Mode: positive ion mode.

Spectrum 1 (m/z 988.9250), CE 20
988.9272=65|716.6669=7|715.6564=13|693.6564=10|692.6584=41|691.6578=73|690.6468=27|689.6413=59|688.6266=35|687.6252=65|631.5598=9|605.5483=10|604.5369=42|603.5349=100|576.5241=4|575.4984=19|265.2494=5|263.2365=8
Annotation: Ion formula C63H122NO6+; adduct and structure open. Class: Glycerolipids. (p = 1.00). Elutes at 11.3 min.
Assigned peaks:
- 263.2365 C18H31O+
- 603.5349 C39H71O4+
- 605.5483 C39H73O4+
- 687.6252 C45H83O4+
- 688.6266 C44H82NO4+
- 689.6413 C45H85O4+
- 691.6578 C45H87O4+
- 692.6584 C44H86NO4+
- 715.6564 C47H87O4+
- 988.9272 C63H122NO6+ precursor

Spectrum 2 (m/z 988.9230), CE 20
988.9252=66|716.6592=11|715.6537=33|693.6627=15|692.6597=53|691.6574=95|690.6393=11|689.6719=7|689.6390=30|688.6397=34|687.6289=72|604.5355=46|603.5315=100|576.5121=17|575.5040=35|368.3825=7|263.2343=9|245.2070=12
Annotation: Ion formula C63H122NO6+; adduct and structure open. Class: Glycerolipids. (p = 1.00). Elutes at 11.4 min.
Assigned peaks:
- 575.5040 C37H67O4+
- 576.5121 C37H68O4+•
- 603.5315 C39H71O4+
- 687.6289 C45H83O4+
- 688.6397 C45H84O4+•
- 690.6393 C44H84NO4+
- 691.6574 C45H87O4+
- 692.6597 C44H86NO4+
- 988.9252 C63H122NO6+ precursor

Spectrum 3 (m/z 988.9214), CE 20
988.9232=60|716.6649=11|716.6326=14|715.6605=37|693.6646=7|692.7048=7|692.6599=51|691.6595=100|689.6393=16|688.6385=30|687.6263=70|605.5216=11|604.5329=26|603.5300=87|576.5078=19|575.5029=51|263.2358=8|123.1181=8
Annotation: Ion formula C63H122NO6+; adduct and structure open. Class: Glycerolipids. (p = 1.00). Elutes at 11.4 min.
Assigned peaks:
- 263.2358 C18H31O+
- 575.5029 C37H67O4+
- 687.6263 C45H83O4+
- 688.6385 C45H84O4+•
- 691.6595 C45H87O4+
- 715.6605 C47H87O4+
- 716.6326 C46H84O5+•
- 988.9232 C63H122NO6+ precursor

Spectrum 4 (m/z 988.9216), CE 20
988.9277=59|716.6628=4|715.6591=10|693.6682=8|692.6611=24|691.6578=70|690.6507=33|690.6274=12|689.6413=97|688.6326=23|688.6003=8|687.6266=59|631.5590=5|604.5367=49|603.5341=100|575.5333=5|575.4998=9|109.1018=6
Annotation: triacylglycerol; TG 60:2; C63H118O6; [M+NH4]+. Elutes at 11.3 min.
Assigned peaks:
- 109.1018 C8H13+
- 575.4998 C37H67O4+
- 603.5341 C39H71O4+
- 687.6266 C45H83O4+
- 689.6413 C45H85O4+
- 691.6578 C45H87O4+
- 715.6591 C47H87O4+
- 988.9277 C63H122NO6+ precursor

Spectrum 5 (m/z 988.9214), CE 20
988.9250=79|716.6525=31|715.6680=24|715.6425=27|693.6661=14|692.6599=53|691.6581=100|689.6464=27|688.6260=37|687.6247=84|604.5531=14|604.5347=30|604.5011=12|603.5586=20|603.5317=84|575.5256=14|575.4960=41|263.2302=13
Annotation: Ion formula C63H122NO6+; adduct and structure open. (p = 1.00). Elutes at 11.4 min.
Assigned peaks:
- 575.5256 C34H71O6+
- 603.5317 C39H71O4+
- 604.5531 C35H74NO6+
- 687.6247 C45H83O4+
- 689.6464 C45H85O4+
- 691.6581 C45H87O4+
- 716.6525 C46H86NO4+
- 988.9250 C63H122NO6+ precursor

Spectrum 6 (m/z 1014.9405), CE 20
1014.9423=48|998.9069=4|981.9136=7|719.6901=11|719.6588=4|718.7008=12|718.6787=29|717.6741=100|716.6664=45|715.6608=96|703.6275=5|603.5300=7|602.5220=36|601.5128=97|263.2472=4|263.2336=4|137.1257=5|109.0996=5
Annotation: Level 3: TG 62:3 | C65H120O6 | [M+NH4]+. Elutes at 11.4 min.
Assigned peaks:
- 703.6275 C45H83O5+
- 715.6608 C47H87O4+
- 717.6741 C47H89O4+
- 719.6588 C46H87O5+
- 719.6901 C47H91O4+
- 998.9069 C64H120NO6+ loss of CH4
- 1014.9423 C65H124NO6+ precursor

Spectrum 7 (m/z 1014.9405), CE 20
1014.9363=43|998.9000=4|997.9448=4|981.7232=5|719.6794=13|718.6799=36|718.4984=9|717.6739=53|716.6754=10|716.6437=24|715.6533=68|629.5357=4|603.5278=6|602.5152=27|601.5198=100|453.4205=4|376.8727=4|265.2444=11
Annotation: Ion formula C65H124NO6+; adduct and structure open. (p = 0.98). Elutes at 11.4 min.
Assigned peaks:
- 601.5198 C39H69O4+
- 602.5152 C38H68NO4+
- 716.6754 C43H90NO6+
- 717.6739 C47H89O4+
- 1014.9363 C65H124NO6+ precursor

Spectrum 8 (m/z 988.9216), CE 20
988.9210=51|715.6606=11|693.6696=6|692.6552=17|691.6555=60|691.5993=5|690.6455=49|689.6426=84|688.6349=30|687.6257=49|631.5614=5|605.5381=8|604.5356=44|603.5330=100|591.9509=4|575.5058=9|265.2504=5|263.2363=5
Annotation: [M+NH4]+ of TG 60:2, C63H118O6 (rule-based lipid annotation). Elutes at 11.3 min.
Assigned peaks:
- 263.2363 C18H31O+
- 575.5058 C37H67O4+
- 603.5330 C39H71O4+
- 687.6257 C45H83O4+
- 688.6349 C45H84O4+•
- 689.6426 C45H85O4+
- 691.6555 C45H87O4+
- 692.6552 C44H86NO4+
- 715.6606 C47H87O4+
- 988.9210 C63H122NO6+ precursor

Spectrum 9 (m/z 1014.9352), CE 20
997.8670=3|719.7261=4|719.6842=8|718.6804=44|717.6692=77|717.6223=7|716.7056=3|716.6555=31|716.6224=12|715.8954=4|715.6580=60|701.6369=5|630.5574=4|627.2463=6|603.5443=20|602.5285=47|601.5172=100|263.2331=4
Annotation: Ion formula C65H124NO6+; adduct and structure open. Class: Glycerolipids. (p = 0.98). Elutes at 11.4 min.
Assigned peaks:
- 601.5172 C39H69O4+
- 602.5285 C39H70O4+•
- 715.6580 C47H87O4+
- 716.6224 C45H82NO5+
- 716.6555 C46H86NO4+
- 719.7261 C48H95O3+

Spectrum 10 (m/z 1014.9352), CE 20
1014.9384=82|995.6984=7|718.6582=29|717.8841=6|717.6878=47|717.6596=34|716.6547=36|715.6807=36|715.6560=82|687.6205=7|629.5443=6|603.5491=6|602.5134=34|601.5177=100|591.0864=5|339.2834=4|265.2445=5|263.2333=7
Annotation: Ion formula C65H124NO6+; adduct and structure open. (p = 0.99). Elutes at 11.4 min.
Assigned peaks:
- 601.5177 C39H69O4+
- 602.5134 C38H68NO4+
- 715.6560 C47H87O4+
- 715.6807 C44H91O6+
- 716.6547 C46H86NO4+
- 717.6596 C46H87NO4+•
- 1014.9384 C65H124NO6+ precursor

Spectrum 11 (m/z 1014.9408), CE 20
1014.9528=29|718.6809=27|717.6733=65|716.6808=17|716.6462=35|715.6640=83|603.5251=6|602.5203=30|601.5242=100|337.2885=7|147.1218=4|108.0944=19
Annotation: Ion formula C65H124NO6+; adduct and structure open. (p = 1.00). Elutes at 11.4 min.
Assigned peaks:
- 337.2885 C25H37+
- 715.6640 C47H87O4+
- 716.6808 C43H90NO6+
- 717.6733 C47H89O4+
- 1014.9528 C65H124NO6+ precursor

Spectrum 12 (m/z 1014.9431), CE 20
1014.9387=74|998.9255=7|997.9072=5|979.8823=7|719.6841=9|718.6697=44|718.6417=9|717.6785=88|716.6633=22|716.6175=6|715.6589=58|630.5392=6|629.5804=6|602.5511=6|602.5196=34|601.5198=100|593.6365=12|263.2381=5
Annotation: Ion formula C65H124NO6+; adduct and structure open. Class: Glycerolipids. (p = 0.98). Elutes at 11.4 min.
Assigned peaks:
- 263.2381 C18H31O+
- 601.5198 C39H69O4+
- 602.5511 C39H72NO3+
- 715.6589 C47H87O4+
- 716.6175 C45H82NO5+
- 717.6785 C47H89O4+
- 718.6697 C46H88NO4+
- 1014.9387 C65H124NO6+ precursor

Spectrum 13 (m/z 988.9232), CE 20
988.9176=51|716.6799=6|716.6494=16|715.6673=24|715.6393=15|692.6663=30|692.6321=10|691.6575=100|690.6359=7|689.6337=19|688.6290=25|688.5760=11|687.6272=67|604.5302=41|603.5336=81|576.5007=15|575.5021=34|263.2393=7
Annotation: The ion is best explained as C63H122NO6+. Elutes at 11.4 min.
Assigned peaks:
- 575.5021 C37H67O4+
- 576.5007 C36H66NO4+
- 603.5336 C39H71O4+
- 604.5302 C38H70NO4+
- 687.6272 C45H83O4+
- 691.6575 C45H87O4+
- 716.6799 C43H90NO6+
- 988.9176 C63H122NO6+ precursor

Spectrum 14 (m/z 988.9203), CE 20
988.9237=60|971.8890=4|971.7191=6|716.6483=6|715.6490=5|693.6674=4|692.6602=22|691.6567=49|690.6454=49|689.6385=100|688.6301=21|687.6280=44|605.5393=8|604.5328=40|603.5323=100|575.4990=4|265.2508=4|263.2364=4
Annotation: Ion formula C63H122NO6+; adduct and structure open. (p = 1.00). Elutes at 11.3 min.
Assigned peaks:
- 603.5323 C39H71O4+
- 687.6280 C45H83O4+
- 691.6567 C45H87O4+
- 988.9237 C63H122NO6+ precursor

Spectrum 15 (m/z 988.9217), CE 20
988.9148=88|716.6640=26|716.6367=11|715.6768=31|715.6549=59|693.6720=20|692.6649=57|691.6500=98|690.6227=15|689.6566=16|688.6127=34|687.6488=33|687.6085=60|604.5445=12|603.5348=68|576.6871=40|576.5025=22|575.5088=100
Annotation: No confident match or formula. Elutes at 11.4 min.

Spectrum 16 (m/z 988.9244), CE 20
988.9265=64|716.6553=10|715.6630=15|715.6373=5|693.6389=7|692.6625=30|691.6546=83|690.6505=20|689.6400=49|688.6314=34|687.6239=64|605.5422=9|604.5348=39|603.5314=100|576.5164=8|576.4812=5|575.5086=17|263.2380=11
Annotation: Level 3: TG 60:2 | C63H118O6 | [M+NH4]+. Elutes at 11.3 min.
Assigned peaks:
- 263.2380 C18H31O+
- 576.5164 C33H70NO6+
- 603.5314 C39H71O4+
- 689.6400 C45H85O4+
- 693.6389 C44H85O5+
- 715.6630 C47H87O4+
- 716.6553 C46H86NO4+
- 988.9265 C63H122NO6+ precursor

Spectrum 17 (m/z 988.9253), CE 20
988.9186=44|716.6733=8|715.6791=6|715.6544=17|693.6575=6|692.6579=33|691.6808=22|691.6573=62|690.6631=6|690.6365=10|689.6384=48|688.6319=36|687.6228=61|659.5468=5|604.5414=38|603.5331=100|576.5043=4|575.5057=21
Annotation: Ion formula C63H122NO6+; adduct and structure open. (p = 1.00). Elutes at 11.3 min.
Assigned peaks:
- 575.5057 C37H67O4+
- 603.5331 C39H71O4+
- 604.5414 C39H72O4+•
- 691.6573 C45H87O4+
- 692.6579 C44H86NO4+
- 715.6791 C44H91O6+
- 716.6733 C43H90NO6+
- 988.9186 C63H122NO6+ precursor

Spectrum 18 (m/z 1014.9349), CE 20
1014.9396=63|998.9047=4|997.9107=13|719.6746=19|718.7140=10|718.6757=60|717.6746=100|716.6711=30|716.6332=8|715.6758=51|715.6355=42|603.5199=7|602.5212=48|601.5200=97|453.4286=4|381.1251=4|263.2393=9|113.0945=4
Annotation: Ion C65H124NO6+, likely [M+NH4]+ of C65H120O6; structure open. (p = 0.94). Elutes at 11.4 min.
Assigned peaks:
- 453.4286 C29H57O3+
- 601.5200 C39H69O4+
- 716.6711 C47H88O4+•
- 717.6746 C47H89O4+
- 997.9107 C65H121O6+ loss of NH3
- 1014.9396 C65H124NO6+ precursor

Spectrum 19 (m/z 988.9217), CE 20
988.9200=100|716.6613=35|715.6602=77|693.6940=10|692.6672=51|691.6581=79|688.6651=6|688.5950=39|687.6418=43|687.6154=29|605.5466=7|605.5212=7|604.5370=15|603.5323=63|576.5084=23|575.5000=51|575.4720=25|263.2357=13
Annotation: Ion formula C63H122NO6+; adduct and structure open. (p = 0.99). Elutes at 11.4 min.
Assigned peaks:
- 263.2357 C18H31O+
- 575.5000 C37H67O4+
- 576.5084 C37H68O4+•
- 603.5323 C39H71O4+
- 605.5466 C39H73O4+
- 687.6154 C44H81NO4+•
- 691.6581 C45H87O4+
- 715.6602 C47H87O4+
- 988.9200 C63H122NO6+ precursor

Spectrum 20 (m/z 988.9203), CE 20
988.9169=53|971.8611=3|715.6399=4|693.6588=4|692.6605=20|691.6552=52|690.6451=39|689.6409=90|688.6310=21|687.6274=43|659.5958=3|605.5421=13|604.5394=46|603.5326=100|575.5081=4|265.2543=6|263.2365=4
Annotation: Level 3: TG 60:2 | C63H118O6 | [M+NH4]+. Elutes at 11.3 min.
Assigned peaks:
- 263.2365 C18H31O+
- 265.2543 C18H33O+
- 603.5326 C39H71O4+
- 604.5394 C39H72O4+•
- 687.6274 C45H83O4+
- 689.6409 C45H85O4+
- 988.9169 C63H122NO6+ precursor

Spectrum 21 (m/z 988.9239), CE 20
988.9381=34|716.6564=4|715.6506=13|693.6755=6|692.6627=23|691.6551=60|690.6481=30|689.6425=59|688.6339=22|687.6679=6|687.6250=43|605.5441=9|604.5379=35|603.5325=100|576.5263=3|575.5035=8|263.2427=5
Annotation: [M+NH4]+ of TG 60:2, C63H118O6 (rule-based lipid annotation). Elutes at 11.3 min.
Assigned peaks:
- 575.5035 C37H67O4+
- 603.5325 C39H71O4+
- 687.6250 C45H83O4+
- 687.6679 C46H87O3+
- 688.6339 C45H84O4+•
- 689.6425 C45H85O4+
- 693.6755 C45H89O4+
- 715.6506 C46H85NO4+•
- 988.9381 C63H122NO6+ precursor

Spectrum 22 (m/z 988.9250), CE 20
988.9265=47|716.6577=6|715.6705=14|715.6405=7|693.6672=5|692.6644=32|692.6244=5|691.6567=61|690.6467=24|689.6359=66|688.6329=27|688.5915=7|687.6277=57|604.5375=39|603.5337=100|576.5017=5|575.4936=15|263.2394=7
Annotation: Ion formula C63H122NO6+; adduct and structure open. (p = 1.00). Elutes at 11.3 min.
Assigned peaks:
- 575.4936 C36H65NO4+•
- 576.5017 C36H66NO4+
- 603.5337 C39H71O4+
- 687.6277 C45H83O4+
- 689.6359 C44H83NO4+•
- 691.6567 C45H87O4+
- 716.6577 C46H86NO4+
- 988.9265 C63H122NO6+ precursor

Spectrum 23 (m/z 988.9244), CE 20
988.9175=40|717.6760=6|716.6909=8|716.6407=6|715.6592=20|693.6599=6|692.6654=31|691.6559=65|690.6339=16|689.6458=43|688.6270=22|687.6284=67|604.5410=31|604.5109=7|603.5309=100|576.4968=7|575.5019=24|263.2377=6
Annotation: Ion formula C63H122NO6+; adduct and structure open. (p = 1.00). Elutes at 11.4 min.
Assigned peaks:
- 263.2377 C18H31O+
- 575.5019 C37H67O4+
- 576.4968 C36H66NO4+
- 603.5309 C39H71O4+
- 604.5410 C39H72O4+•
- 687.6284 C45H83O4+
- 688.6270 C44H82NO4+
- 689.6458 C45H85O4+
- 691.6559 C45H87O4+
- 715.6592 C47H87O4+
- 716.6909 C47H90NO3+
- 717.6760 C47H89O4+
- 988.9175 C63H122NO6+ precursor

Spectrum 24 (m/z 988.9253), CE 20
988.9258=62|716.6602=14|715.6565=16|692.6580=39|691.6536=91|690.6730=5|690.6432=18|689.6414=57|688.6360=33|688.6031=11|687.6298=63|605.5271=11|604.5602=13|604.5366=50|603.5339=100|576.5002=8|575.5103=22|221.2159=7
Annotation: Ion formula C63H122NO6+; adduct and structure open. (p = 1.00). Elutes at 11.3 min.
Assigned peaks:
- 576.5002 C36H66NO4+
- 603.5339 C39H71O4+
- 687.6298 C45H83O4+
- 688.6031 C44H80O5+•
- 688.6360 C45H84O4+•
- 689.6414 C45H85O4+
- 690.6730 C45H88NO3+
- 715.6565 C47H87O4+
- 988.9258 C63H122NO6+ precursor

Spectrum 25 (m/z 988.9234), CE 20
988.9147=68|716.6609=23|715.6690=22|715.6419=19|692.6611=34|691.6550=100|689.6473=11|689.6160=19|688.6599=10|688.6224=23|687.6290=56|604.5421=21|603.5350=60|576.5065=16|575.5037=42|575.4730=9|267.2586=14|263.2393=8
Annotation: The ion is best explained as C63H122NO6+. Elutes at 11.4 min.
Assigned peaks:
- 575.5037 C37H67O4+
- 603.5350 C39H71O4+
- 604.5421 C39H72O4+•
- 687.6290 C45H83O4+
- 688.6224 C44H82NO4+
- 688.6599 C45H86NO3+
- 689.6473 C45H85O4+

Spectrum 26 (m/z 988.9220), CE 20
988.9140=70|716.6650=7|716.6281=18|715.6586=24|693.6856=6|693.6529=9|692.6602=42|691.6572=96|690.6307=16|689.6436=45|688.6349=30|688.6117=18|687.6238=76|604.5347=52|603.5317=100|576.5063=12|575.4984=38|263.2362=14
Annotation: [M+NH4]+ of TG 60:2, C63H118O6 (rule-based lipid annotation). Only the total of carbons and double bonds is known. Elutes at 11.4 min.
Assigned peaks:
- 263.2362 C18H31O+
- 603.5317 C39H71O4+
- 688.6349 C45H84O4+•
- 689.6436 C45H85O4+
- 691.6572 C45H87O4+
- 715.6586 C47H87O4+
- 716.6281 C46H84O5+•

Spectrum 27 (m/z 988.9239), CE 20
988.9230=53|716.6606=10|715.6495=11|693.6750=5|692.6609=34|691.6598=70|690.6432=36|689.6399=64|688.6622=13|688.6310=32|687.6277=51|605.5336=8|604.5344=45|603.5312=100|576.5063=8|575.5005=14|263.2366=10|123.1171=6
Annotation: Ion formula C63H122NO6+; adduct and structure open. (p = 1.00). Elutes at 11.3 min.
Assigned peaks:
- 123.1171 C9H15+
- 263.2366 C18H31O+
- 575.5005 C37H67O4+
- 603.5312 C39H71O4+
- 687.6277 C45H83O4+
- 688.6622 C45H86NO3+
- 689.6399 C45H85O4+
- 690.6432 C44H84NO4+
- 691.6598 C45H87O4+
- 693.6750 C45H89O4+
- 715.6495 C46H85NO4+•
- 988.9230 C63H122NO6+ precursor

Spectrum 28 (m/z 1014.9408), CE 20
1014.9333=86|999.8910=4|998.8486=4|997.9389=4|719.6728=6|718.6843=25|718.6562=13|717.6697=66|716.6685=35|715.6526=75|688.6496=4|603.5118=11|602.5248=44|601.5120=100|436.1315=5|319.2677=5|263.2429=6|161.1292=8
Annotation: Unknown. Elutes at 11.4 min.

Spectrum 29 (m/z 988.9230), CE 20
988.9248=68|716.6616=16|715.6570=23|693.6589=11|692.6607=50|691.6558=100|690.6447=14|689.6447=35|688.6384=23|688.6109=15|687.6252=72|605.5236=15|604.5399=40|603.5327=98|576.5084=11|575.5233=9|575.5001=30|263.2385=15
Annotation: Lipid: TG 60:2 (C63H118O6, [M+NH4]+). Elutes at 11.4 min.
Assigned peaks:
- 263.2385 C18H31O+
- 575.5001 C37H67O4+
- 575.5233 C34H71O6+
- 576.5084 C37H68O4+•
- 603.5327 C39H71O4+
- 604.5399 C39H72O4+•
- 687.6252 C45H83O4+
- 688.6384 C45H84O4+•
- 689.6447 C45H85O4+
- 691.6558 C45H87O4+
- 715.6570 C47H87O4+
- 988.9248 C63H122NO6+ precursor

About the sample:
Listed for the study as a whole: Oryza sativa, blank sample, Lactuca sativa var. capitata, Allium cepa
Mass spectrometer: Waters Xevo G2 Q-Tof
Sample metadata: organism: Glycine max; biomaterial provider: National BioResource Project; tissue: seed
Project: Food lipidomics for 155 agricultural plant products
